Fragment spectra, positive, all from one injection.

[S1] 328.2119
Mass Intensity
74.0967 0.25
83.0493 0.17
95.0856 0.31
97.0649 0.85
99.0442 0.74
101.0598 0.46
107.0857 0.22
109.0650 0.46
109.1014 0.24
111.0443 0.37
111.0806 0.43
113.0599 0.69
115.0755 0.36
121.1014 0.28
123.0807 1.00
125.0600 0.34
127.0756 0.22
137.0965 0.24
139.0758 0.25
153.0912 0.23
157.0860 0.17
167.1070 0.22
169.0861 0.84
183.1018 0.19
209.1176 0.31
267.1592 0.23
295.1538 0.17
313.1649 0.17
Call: The ion is C17H30NO5+. (p = 0.91). Eluted at 3.3 min.

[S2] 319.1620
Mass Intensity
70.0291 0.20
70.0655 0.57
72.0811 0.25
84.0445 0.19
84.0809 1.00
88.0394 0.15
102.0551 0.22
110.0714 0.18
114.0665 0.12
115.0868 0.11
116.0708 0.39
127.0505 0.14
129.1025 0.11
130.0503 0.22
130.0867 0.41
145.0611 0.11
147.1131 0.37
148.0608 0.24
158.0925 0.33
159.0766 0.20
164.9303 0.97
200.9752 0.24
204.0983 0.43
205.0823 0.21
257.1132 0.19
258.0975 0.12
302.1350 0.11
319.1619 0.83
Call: Assigned ions: 204.0983 C7H14N3O4+, 147.1131 C6H15N2O2+, 130.0867 C6H12NO2+, 116.0708 C5H10NO2+, 84.0809 C5H10N+, 70.0655 C4H8N+. Ion C12H23N4O6+, likely [M+H]+ of C12H22N4O6; structure open. (p = 0.94). Eluted at 0.3 min.

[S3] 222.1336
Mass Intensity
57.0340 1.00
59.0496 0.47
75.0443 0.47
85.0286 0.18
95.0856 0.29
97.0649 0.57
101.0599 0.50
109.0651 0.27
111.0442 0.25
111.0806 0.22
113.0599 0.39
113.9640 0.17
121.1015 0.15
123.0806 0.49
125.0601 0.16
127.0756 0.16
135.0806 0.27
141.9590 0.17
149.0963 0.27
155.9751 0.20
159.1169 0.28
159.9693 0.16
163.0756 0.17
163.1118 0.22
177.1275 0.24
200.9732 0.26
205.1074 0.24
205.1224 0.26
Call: Ion C9H20NO5+, likely [M+NH4]+ of C9H16O5; structure open. (p = 0.99). Eluted at 2.5 min.

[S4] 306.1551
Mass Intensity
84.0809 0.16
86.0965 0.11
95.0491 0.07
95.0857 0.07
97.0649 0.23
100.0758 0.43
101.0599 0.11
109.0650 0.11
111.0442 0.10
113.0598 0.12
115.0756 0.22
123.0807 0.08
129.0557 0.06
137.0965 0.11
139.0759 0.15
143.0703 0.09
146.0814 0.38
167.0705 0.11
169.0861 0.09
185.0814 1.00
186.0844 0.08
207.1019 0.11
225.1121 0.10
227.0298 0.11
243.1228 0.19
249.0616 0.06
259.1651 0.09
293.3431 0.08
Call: Peaks explained: 243.1228 C12H19O5+, 185.0814 C9H13O4+, 139.0759 C8H11O2+, 115.0756 C6H11O2+, 113.0598 C6H9O2+, 97.0649 C6H9O+. The ion is C13H24NO7+. (p = 0.99). Eluted at 1.1 min.

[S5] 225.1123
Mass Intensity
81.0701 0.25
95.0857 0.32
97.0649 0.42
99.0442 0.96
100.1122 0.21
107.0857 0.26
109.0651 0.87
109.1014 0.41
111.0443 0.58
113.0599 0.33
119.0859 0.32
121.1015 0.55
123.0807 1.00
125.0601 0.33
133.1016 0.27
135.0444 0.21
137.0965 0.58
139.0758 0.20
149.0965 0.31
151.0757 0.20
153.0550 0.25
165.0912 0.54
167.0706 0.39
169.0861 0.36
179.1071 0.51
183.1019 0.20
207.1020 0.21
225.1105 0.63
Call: Unknown. Eluted at 2.5 min.

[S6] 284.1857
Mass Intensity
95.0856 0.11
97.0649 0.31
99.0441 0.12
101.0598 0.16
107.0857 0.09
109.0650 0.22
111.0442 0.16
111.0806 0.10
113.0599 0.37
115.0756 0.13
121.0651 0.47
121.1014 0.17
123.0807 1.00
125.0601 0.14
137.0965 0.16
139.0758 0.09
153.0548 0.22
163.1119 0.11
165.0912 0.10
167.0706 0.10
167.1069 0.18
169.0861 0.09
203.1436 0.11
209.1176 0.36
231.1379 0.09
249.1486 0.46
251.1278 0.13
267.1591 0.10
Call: The ion is C15H26NO4+. (p = 1.00). Eluted at 3.3 min.

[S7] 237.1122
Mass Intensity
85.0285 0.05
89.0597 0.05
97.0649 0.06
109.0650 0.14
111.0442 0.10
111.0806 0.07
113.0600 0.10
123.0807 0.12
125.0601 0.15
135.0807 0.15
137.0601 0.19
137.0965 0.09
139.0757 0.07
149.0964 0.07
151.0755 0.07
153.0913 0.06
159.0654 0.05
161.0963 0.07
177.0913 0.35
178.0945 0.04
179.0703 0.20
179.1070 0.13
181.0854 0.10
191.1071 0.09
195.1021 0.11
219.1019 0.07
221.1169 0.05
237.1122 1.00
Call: Fragments: 179.0703 C10H11O3+, 177.0913 C11H13O2+, 137.0601 C8H9O2+, 135.0807 C9H11O+, 125.0601 C7H9O2+, 109.0650 C7H9O+. The ion is C13H17O4+. (p = 0.99). Eluted at 2.4 min.

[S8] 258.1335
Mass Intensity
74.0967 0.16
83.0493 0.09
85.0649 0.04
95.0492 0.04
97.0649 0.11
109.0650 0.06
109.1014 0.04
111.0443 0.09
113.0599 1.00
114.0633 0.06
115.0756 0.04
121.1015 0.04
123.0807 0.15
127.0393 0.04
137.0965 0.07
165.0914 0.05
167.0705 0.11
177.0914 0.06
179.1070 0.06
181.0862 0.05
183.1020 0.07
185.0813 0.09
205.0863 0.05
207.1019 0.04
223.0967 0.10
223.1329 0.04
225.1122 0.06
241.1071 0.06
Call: Assigned ions: 223.0967 C12H15O4+, 167.0705 C9H11O3+, 113.0599 C6H9O2+, 97.0649 C6H9O+. The ion is C12H20NO5+. (p = 0.91). Eluted at 2.7 min.

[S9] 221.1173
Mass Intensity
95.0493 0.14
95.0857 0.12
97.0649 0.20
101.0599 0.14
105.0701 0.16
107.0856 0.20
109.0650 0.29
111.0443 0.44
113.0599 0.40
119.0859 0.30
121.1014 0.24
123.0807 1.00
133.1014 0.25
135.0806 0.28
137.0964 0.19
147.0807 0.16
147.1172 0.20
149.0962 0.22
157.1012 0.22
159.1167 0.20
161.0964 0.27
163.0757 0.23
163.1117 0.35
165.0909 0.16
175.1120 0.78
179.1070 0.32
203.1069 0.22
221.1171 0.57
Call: Fragment formulas: 175.1120 C12H15O+, 163.1117 C11H15O+, 113.0599 C6H9O2+, 111.0443 C6H7O2+. The ion is C13H17O3+. (p = 1.00). Eluted at 2.9 min.

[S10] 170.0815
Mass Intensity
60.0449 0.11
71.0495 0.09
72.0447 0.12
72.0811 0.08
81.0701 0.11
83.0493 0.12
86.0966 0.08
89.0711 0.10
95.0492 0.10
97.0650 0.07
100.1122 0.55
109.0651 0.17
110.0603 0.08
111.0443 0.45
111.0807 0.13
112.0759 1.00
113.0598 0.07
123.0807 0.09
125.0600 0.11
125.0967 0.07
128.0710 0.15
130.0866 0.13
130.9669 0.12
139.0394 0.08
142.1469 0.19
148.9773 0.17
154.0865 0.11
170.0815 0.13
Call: The ion is C8H12NO3+. (p = 0.99). Eluted at 0.5 min.

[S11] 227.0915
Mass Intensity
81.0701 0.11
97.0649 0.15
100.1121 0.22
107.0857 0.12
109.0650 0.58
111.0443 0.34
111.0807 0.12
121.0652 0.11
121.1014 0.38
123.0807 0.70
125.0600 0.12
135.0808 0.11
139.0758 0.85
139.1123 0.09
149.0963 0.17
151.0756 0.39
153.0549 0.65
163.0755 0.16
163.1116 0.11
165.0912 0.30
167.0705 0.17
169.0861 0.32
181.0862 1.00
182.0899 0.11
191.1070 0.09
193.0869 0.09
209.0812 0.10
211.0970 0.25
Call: Main product ions: 181.0862 C10H13O3+, 153.0549 C8H9O3+, 139.0758 C8H11O2+, 109.0650 C7H9O+. Ion C11H15O5+, likely [M+H]+ of C11H14O5; structure open. (p = 0.93). Eluted at 2.1 min.

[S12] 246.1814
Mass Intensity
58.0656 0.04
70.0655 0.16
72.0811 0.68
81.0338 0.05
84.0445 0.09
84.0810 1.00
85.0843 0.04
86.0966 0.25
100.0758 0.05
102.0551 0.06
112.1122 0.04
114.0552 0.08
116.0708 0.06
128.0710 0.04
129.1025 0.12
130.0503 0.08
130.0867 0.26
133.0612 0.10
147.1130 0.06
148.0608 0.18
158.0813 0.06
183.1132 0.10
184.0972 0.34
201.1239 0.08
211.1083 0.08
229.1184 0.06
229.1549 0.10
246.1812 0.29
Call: The ion is C11H24N3O3+. (p = 0.99). Eluted at 0.3 min.

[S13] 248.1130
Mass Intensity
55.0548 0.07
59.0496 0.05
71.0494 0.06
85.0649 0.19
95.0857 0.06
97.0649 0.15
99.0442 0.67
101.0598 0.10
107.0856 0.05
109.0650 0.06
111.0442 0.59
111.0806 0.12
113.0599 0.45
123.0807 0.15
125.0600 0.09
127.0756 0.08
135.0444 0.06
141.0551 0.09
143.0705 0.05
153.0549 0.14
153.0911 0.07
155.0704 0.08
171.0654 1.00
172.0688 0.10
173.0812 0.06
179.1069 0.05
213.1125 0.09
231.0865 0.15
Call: Ion C10H18NO6+, likely [M+NH4]+ of C10H14O6; structure open. (p = 0.95). Eluted at 2.5 min.

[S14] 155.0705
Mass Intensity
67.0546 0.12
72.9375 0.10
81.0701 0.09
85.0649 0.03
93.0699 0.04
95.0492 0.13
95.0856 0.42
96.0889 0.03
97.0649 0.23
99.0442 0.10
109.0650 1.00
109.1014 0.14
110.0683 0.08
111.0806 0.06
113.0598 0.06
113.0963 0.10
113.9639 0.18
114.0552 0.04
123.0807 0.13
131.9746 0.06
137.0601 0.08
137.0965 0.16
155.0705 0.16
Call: The ion is C8H11O3+. (p = 1.00). Eluted at 2.6 min.

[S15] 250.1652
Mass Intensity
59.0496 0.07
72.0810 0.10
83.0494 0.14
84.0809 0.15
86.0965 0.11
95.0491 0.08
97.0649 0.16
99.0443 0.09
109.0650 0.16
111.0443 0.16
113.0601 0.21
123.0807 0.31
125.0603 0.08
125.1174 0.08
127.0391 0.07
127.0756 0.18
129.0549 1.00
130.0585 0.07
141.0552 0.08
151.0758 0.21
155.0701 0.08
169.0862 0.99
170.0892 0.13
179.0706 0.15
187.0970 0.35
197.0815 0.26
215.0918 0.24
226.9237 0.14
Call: Fragments: 187.0970 C9H15O4+, 169.0862 C9H13O3+, 129.0549 C6H9O3+. Ion C11H24NO5+, likely [M+NH4]+ of C11H20O5; structure open. (p = 0.90). Eluted at 0.7 min.

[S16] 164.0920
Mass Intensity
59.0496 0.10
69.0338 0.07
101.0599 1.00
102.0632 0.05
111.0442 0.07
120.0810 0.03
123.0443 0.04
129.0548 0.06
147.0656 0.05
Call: Fragments: 147.0656 C6H11O4+, 129.0548 C6H9O3+, 111.0442 C6H7O2+, 101.0599 C5H9O2+, 69.0338 C4H5O+, 59.0496 C3H7O+. The ion is C6H14NO4+. (p = 1.00). Eluted at 0.4 min.

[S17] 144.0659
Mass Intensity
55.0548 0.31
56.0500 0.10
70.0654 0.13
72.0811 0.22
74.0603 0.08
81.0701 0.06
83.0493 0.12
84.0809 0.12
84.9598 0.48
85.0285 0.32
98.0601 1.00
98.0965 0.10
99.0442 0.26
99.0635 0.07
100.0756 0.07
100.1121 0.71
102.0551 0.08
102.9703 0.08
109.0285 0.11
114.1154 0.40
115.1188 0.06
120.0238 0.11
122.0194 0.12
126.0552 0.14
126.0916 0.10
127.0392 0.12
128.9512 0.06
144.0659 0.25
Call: The ion is C6H10NO3+. Possibly formed in the source. (p = 0.94). Eluted at 0.3 min.

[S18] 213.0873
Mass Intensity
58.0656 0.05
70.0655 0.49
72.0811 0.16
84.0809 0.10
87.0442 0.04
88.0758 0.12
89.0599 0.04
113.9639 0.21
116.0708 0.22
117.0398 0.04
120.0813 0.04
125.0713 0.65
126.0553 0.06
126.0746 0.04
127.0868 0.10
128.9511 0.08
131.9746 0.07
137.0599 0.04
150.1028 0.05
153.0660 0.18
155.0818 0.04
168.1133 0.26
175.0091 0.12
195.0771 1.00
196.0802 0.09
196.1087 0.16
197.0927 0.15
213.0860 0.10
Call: Assigned ions: 195.0771 C9H11N2O3+, 125.0713 C6H9N2O+, 70.0655 C4H8N+. Ion C9H13N2O4+, likely [M+H]+ of C9H12N2O4; structure open. (p = 0.94). Eluted at 0.4 min.
Chance of each structure for C9H12N2O4 [M+H]+: 19% O=C(O)CC1NC(=O)C2CCCN2C1=O; 81% not listed

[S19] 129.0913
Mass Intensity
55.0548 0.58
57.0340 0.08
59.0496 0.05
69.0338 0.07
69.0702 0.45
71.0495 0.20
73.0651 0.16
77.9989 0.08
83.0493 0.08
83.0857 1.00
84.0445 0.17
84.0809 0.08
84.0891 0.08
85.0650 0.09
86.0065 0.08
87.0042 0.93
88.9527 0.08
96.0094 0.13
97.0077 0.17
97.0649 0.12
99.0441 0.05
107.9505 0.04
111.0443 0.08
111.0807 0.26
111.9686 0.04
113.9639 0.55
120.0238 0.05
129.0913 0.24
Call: Ion C7H13O2+, likely [M+H]+ of C7H12O2; structure open. (p = 0.95). Eluted at 2.3 min.

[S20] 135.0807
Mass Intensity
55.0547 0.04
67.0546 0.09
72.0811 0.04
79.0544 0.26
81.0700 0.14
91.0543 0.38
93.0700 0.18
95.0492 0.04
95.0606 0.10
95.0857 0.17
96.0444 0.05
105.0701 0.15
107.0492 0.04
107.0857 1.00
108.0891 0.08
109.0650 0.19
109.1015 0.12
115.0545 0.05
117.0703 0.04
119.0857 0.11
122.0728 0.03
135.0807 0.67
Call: The ion is C9H11O+. (p = 1.00). Eluted at 3.0 min.

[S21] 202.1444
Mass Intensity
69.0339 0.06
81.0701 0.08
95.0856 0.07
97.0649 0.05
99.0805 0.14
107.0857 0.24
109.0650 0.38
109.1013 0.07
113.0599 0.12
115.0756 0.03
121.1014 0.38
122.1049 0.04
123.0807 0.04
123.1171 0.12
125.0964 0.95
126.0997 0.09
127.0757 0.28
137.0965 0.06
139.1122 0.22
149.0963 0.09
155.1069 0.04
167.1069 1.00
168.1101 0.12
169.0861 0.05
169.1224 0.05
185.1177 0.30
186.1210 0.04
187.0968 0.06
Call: Ion C10H20NO3+, likely [M+NH4]+ of C10H16O3; structure open. (p = 0.97). Eluted at 2.8 min.

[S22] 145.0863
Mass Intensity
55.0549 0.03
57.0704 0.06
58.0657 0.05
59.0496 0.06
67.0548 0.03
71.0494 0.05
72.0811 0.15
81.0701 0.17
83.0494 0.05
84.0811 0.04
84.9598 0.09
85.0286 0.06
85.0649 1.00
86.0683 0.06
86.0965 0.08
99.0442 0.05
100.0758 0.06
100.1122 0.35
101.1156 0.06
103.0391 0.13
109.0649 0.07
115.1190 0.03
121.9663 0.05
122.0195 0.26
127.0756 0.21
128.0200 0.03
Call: Assigned ions: 127.0756 C7H11O2+, 103.0391 C4H7O3+, 85.0649 C5H9O+, 81.0701 C6H9+. Ion C7H13O3+, likely [M+H]+ of C7H12O3; structure open. (p = 0.94). Eluted at 0.8 min.

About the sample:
Source: Mus musculus
MS platform: Q Exactive
Treatment: mono-colonized with Bacteroides dorei
Material: feces
Data set: Mono-Colonized GF Reporter Mice
